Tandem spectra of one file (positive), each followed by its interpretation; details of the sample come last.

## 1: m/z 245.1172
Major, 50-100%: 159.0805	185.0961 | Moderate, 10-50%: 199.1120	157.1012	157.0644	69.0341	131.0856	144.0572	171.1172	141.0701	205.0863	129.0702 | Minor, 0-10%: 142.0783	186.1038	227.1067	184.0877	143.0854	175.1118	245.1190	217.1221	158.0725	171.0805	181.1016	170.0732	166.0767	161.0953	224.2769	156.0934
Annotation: The ion is C15H17O3+. RT = 2.0 min

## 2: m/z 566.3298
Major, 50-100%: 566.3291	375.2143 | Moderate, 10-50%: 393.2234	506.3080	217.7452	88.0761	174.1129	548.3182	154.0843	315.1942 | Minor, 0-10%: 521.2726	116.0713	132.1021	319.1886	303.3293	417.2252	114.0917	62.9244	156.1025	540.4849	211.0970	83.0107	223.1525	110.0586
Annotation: Fragment formulas: 506.3080 C26H45NNaO7+, 375.2143 C20H32NaO5+, 88.0761 C4H10NO+. Ion C28H49NNaO9+, likely [M+Na]+ of C28H49NO9; structure open. RT = 4.6 min

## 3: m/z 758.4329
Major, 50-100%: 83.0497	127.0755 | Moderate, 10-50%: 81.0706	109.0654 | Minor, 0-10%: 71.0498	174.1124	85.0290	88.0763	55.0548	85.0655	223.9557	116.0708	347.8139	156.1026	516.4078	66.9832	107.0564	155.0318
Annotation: Assigned ions: 127.0755 C7H11O2+, 109.0654 C7H9O+, 83.0497 C5H7O+, 81.0706 C6H9+. The ion is C38H64NO14+. RT = 4.9 min

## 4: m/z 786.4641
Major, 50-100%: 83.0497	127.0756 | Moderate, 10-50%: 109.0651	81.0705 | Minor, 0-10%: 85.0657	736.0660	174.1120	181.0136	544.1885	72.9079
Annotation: The ion is C40H68NO14+. RT = 5.8 min

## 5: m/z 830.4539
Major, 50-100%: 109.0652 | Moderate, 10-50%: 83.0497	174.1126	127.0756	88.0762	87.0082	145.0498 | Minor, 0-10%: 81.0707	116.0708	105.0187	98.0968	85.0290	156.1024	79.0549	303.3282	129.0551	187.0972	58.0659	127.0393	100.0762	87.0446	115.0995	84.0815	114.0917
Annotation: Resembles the [M+H]+ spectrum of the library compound (COC1C(O)CC(=O)OC(C)C=CC=CCC(=O)C(C)CC(CC=O)C1OC1OC(C)C(OC2CC(C)(O)C(OC(=O)CC(C)C)C(C)O2)C(N(C)C)C1O, m/z 784.4478); the precursor differs by +CH2O2. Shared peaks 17, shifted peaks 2. So [M+H]+ of C41H67NO16. The scaffold is a hypothesis. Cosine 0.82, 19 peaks. RT = 6.3 min

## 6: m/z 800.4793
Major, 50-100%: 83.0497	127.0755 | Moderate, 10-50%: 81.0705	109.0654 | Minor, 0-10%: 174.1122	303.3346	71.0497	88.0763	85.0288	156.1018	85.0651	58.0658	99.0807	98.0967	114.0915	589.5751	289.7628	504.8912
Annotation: The ion is C41H70NO14+. RT = 6.4 min

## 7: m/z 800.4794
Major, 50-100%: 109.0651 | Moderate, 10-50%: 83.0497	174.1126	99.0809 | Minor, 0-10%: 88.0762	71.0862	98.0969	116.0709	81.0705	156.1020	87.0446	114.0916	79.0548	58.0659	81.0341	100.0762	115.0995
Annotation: The ion is C41H70NO14+. RT = 6.9 min

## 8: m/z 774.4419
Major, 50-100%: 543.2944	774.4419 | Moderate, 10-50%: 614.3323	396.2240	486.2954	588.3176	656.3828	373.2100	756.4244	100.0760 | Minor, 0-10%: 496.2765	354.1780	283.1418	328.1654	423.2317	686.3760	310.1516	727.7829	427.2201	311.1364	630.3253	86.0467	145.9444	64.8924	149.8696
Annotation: Ion C41H61N5NaO8+, likely [M+Na]+ of C41H61N5O8; structure open. Class: Carboxylic acids and derivatives. RT = 7.0 min

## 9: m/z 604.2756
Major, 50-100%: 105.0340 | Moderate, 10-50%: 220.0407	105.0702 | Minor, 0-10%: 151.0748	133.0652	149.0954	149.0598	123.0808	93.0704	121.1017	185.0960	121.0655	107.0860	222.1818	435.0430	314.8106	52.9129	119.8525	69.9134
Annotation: Tentative: Baccatin III (C31H38O11, [M+NH4]+), CC(=O)OC1=C2C(C)C(O)CC(O)(C(OC(=O)c3ccccc3)C3C4(OC(C)=O)COC4CC(O)C3(C)C1=O)C2(C)C, or a close isomer. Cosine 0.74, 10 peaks. RT = 7.1 min

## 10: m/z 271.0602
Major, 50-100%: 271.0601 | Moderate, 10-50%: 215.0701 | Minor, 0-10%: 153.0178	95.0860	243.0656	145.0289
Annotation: Assigned ions: 243.0656 C14H11O4+, 215.0701 C13H11O3+, 153.0178 C7H5O4+. The ion is C15H11O5+. RT = 7.1 min

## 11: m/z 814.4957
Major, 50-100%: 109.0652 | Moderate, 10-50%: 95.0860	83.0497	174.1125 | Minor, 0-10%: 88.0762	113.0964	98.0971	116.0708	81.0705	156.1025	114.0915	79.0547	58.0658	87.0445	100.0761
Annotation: The ion is C42H72NO14+. Class: Fatty Acyls. RT = 7.3 min

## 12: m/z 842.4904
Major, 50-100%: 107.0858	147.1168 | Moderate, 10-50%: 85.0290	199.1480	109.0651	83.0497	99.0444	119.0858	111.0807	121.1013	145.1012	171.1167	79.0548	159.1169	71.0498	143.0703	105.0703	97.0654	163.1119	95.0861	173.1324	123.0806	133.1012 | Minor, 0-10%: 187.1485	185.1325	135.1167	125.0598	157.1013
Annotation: Fragment formulas: 147.1168 C11H15+, 107.0858 C8H11+. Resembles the [M+NH4]+ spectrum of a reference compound (CC1CCC2(C(=O)O)CCC3(C(=O)O)C(=CCC4C5(C)CCC(OC6OC(C)C(OC7OC(CO)C(O)C(O)C7O)C(O)C6O)C(C)(C)C5CCC43C)C2C1C, m/z 812.4791); the precursor differs by +CH2O. 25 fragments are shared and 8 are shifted. That gives C43H68O15 ([M+NH4]+). The formula is firmer than the structure. RT = 7.5 min

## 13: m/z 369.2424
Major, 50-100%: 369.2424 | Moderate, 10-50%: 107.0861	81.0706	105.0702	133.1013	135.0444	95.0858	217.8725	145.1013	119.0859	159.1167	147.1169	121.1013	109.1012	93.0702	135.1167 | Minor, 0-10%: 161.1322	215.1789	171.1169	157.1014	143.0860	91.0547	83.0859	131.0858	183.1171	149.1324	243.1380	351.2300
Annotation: The ion is C24H33O3+. RT = 8.0 min

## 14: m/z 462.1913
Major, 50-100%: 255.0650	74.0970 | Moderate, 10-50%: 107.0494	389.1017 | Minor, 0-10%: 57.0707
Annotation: Fragment formulas: 255.0650 C15H11O4+, 74.0970 C4H12N+. Formula C27H27NO6 ([M+H]+), rings plus double bonds: 15. No structure assigned. RT = 8.1 min

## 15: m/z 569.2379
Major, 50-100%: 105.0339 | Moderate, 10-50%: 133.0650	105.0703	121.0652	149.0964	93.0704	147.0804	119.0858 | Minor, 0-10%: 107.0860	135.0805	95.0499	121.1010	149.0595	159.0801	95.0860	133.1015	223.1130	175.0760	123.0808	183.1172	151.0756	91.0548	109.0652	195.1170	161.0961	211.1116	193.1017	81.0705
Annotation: Assigned ions: 133.0650 C9H9O+, 105.0703 C8H9+, 105.0339 C7H5O+. The ion is C31H37O10+. Class: Prenol lipids. RT = 9.4 min

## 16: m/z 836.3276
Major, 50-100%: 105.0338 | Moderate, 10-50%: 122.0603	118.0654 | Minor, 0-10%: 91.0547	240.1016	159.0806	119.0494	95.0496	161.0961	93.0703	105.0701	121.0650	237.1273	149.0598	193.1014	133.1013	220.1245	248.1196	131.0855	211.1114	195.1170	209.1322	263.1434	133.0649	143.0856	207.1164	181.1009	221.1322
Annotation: The ion is C47H50NO13+. RT = 9.4 min

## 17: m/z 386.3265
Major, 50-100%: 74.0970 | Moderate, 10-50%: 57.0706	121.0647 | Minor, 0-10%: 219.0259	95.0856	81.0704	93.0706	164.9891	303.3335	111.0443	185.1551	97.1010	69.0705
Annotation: Peaks explained: 74.0970 C4H12N+, 57.0706 C4H9+. The ion is C22H44NO4+. RT = 9.5 min

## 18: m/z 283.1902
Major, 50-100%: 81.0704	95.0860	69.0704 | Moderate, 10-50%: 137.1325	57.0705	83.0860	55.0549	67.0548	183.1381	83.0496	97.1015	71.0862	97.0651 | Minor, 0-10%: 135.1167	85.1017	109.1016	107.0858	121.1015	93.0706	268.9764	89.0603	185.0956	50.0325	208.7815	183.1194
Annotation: Ion C16H27O4+, likely [M+H]+ of C16H26O4; structure open. RT = 10.3 min

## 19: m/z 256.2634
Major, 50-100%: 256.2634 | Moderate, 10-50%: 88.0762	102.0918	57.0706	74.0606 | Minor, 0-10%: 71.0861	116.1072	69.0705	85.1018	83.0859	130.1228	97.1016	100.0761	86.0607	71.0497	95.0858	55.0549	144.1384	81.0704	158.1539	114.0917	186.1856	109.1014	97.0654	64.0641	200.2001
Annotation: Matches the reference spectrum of Palmitamide. Formula C16H33NO, ion [M+H]+, structure CCCCCCCCCCCCCCCC(N)=O. Lipid shorthand: FA 16:0 amide. Chain, branch and double-bond positions are not determined. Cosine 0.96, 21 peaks. RT = 10.8 min

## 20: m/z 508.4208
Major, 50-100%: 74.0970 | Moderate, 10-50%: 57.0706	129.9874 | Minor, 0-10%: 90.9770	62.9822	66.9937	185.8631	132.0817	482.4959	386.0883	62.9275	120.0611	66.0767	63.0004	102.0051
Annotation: The ion is C27H58NO7+. This ion alone may not settle the call. RT = 10.8 min

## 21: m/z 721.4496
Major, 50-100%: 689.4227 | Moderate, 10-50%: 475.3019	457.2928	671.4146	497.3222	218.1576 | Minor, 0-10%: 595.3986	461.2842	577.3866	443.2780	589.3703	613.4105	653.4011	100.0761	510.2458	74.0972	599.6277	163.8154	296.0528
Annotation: Fragment formulas: 689.4227 C37H62NaO10+, 613.4105 C37H57O7+, 589.3703 C32H54NaO8+, 457.2928 C26H42NaO5+, 443.2780 C25H40NaO5+. Ion C38H66NaO11+, likely [M+Na]+ of C38H66O11; structure open. RT = 11.1 min

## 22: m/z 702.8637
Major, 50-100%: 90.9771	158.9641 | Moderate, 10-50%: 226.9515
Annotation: Not annotated. RT = 11.9 min

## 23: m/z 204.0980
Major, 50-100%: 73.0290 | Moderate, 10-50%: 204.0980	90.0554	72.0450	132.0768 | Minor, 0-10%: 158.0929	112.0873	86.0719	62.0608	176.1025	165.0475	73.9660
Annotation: Ion formula probably C7H14N3O4+. RT = 13.9 min

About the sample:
Mass spectrometer: Q Exactive HF
Preparation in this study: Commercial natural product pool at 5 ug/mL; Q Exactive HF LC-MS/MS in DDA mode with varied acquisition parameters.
Material: commercial natural products pool
Dose: 5 ug/mL
Method: DDA, NCE 40
Title: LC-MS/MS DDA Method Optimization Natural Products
Keywords: Natural compounds, Parameters, DDA
